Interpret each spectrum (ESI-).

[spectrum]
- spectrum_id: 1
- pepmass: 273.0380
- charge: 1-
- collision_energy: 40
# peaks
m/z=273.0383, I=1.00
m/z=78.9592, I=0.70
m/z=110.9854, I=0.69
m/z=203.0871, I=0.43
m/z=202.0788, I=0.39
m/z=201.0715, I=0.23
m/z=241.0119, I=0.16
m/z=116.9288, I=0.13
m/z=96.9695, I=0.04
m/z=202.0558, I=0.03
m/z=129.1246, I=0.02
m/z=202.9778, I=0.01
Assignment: Likely formula C7H15O9P ([M-H]-, ion C7H14O9P-). tR 5.3 min.
Peaks: 273.0383 = C7H14O9P- precursor; 241.0119 = C6H10O8P- (CH4O lost); 110.9854 = CH4O4P-; 96.9695 = H2O4P-; 78.9592 = O3P-
Ranked candidates for C7H15O9P [M-H]-: COP(=O)(O)OC1C(O)C(O)C(O)C(O)C1O (0.44); COP(=O)(O)OC1OC(CO)C(O)C(O)C1O (0.24); COP(=O)(O)OCC1OC(O)C(O)C(O)C1O (0.05); COC1OC(COP(=O)(O)O)C(O)C(O)C1O (0.05); none of these (0.22)

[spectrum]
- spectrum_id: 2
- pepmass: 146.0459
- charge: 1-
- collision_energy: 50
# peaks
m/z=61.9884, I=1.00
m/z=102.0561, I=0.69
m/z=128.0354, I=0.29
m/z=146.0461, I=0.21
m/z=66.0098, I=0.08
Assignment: Composition C5H8NO4-; not identified further. tR 5.4 min.
Peaks: 146.0461 = C5H8NO4- precursor; 128.0354 = C5H6NO3- (H2O lost); 102.0561 = C4H8NO2- (CO2 lost)

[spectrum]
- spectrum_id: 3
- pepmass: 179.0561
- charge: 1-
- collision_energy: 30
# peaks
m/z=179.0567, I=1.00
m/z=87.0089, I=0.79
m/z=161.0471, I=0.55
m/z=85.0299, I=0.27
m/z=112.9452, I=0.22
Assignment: Likely formula C6H12O6 ([M-H]-, ion C6H11O6-). tR 5.4 min.
Peaks: 179.0567 = C6H11O6- precursor; 87.0089 = C3H3O3- (C3H8O3 lost); 85.0299 = C4H5O2- (C2H6O4 lost)
Ranked candidates for C6H12O6 [M-H]-: myo-Inositol, OC1C(O)C(O)C(O)C(O)C1O (0.37); none of these (0.63)

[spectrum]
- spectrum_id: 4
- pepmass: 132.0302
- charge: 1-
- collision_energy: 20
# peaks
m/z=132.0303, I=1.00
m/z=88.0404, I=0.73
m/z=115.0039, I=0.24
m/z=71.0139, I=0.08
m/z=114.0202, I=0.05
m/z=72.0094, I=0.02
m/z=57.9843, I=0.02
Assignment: Aspartic acid, NC(CC(=O)O)C(=O)O; C4H7NO4, [M-H]-. No standard was run. Likely class: Carboxylic acids and derivatives. tR 5.4 min.
Peaks: 132.0303 = C4H6NO4- precursor; 115.0039 = C4H3O4- (NH3 lost); 114.0202 = C4H4NO3- (H2O lost); 88.0404 = C3H6NO2- (CO2 lost); 71.0139 = C3H3O2- (CH3NO2 lost)
Ranked candidates for C4H7NO4 [M-H]-: Aspartic acid, NC(CC(=O)O)C(=O)O (0.97); none of these (0.03)

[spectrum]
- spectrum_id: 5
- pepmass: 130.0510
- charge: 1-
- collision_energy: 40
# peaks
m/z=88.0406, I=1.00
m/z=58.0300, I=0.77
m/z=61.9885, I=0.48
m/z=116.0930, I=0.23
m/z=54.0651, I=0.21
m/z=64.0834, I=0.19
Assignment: Composition C5H8NO3-; not identified further. tR 5.5 min.
Peaks: 88.0406 = C3H6NO2- (C2H2O lost); 58.0300 = C2H4NO- (C3H4O2 lost)

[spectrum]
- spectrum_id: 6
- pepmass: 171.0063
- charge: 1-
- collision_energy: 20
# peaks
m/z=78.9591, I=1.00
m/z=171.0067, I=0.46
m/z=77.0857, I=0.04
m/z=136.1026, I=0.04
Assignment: Likely formula C3H9O6P ([M-H]-, ion C3H8O6P-). tR 5.5 min.
Peaks: 171.0067 = C3H8O6P- precursor; 78.9591 = O3P- (C3H8O3 lost)
Ranked candidates for C3H9O6P [M-H]-: Glycerol 3-phosphate, O=P(O)(O)OCC(O)CO (0.35); Glycerol 2-phosphate, O=P(O)(O)OC(CO)CO (0.07); none of these (0.58)

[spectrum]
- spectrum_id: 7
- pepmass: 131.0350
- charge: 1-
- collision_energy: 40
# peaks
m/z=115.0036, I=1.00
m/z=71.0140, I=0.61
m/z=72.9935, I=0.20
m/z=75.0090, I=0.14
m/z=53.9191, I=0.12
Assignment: Composition C5H7O4-; not identified further. tR 5.6 min.
Peaks: 115.0036 = C4H3O4- (CH4 lost); 75.0090 = C2H3O3- (C3H4O lost); 72.9935 = C2HO3- (C3H6O lost); 71.0140 = C3H3O2- (C2H4O2 lost)

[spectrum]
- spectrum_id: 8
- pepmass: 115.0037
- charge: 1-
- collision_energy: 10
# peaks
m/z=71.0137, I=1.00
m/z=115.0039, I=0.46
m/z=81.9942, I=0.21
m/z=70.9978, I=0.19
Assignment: Likely formula C4H4O4 ([M-H]-, ion C4H3O4-). tR 6.6 min.
Peaks: 115.0039 = C4H3O4- precursor; 71.0137 = C3H3O2- (CO2 lost)
Ranked candidates for C4H4O4 [M-H]-: Fumaric acid, O=C(O)C=CC(=O)O (0.43); 3-hydroxy-4-oxobut-2-enoic acid, O=CC(O)=CC(=O)O (0.04); 2-methyl-3-oxooxirane-2-carboxylic acid, CC1(C(=O)O)OC1=O (0.04); none of these (0.49)

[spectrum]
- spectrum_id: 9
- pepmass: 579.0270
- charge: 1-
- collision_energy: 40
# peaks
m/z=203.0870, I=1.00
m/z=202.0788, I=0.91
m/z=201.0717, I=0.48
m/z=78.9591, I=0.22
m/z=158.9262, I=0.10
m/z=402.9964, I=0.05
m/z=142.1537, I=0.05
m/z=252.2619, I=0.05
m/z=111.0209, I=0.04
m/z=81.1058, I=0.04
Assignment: Likely formula C15H22N2O18P2 ([M-H]-, ion C15H21N2O18P2-). tR 6.8 min.
Peaks: 402.9964 = C9H13N2O12P2-; 78.9591 = O3P-
Ranked candidates for C15H22N2O18P2 [M-H]-: Uridine 5'-diphosphoglucuronic acid, O=C(O)C1OC(OP(=O)(O)OP(=O)(O)OCC2OC(n3ccc(=O)[nH]c3=O)C(O)C2O)C(O)C(O)C1O (0.30); O=CC(O)C(O)C(O)C(OP(=O)(OCC1OC(n2ccc(=O)[nH]c2=O)C(O)C1O)OP(=O)(O)O)C(=O)O (0.07); O=CC(O)C(O)C(O)C(O)C(=O)OP(=O)(OCC1OC(n2ccc(=O)[nH]c2=O)C(O)C1O)OP(=O)(O)O (0.07); O=CC(OP(=O)(OCC1OC(n2ccc(=O)[nH]c2=O)C(O)C1O)OP(=O)(O)O)C(O)C(O)C(O)C(=O)O (0.06); O=C(OP(=O)(OCC1OC(n2ccc(=O)[nH]c2=O)C(O)C1O)OP(=O)(O)O)C1OC(O)C(O)C(O)C1O (0.05); none of these (0.45)

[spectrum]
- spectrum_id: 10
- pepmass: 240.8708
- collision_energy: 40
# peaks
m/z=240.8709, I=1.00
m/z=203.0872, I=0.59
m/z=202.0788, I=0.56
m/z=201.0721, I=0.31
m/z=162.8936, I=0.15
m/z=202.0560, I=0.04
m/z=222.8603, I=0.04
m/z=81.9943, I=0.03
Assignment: No annotation. tR 7.3 min.

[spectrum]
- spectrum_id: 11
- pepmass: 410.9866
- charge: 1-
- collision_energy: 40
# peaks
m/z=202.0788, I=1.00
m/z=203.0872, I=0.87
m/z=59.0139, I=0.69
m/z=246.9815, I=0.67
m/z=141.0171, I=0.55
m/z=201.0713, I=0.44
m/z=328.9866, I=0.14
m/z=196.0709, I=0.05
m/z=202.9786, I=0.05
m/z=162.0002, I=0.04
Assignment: Unassigned. tR 7.5 min.

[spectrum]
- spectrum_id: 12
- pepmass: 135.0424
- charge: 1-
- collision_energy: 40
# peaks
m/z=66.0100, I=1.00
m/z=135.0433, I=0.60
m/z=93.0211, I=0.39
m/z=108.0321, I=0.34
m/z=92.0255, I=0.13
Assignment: Likely formula C4H4N6 ([M-H]-, ion C4H3N6-). tR 9.6 min.

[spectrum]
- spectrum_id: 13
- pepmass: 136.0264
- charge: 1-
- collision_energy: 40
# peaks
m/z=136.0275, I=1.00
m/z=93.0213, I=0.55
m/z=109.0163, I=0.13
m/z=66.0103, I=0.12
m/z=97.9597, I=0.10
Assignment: Likely formula C4H3N5O ([M-H]-, ion C4H2N5O-). tR 9.6 min.

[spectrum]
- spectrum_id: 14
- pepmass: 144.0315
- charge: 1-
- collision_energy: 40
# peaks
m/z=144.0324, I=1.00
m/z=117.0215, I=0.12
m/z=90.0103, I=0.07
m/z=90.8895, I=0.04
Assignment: Likely formula C6H3N5 ([M-H]-, ion C6H2N5-). tR 9.6 min.
Peaks: 144.0324 = C6H2N5- precursor; 90.0103 = C4N3- (C2H2N2 lost)
Ranked candidates for C6H3N5 [M-H]-: 7H-purine-6-carbonitrile, N#Cc1ncnc2nc[nH]c12 (0.37); none of these (0.63)

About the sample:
Acquired on: Thermo Orbitrap Exploris 120
Run details: run type: pooled QC; method: QC scan range m/z 70-1050; material: Colon; chromatography: HILIC; Atlantis Premier BEH Z-HILIC Column (2.1 × 100 mm, 1.7 μm)
Data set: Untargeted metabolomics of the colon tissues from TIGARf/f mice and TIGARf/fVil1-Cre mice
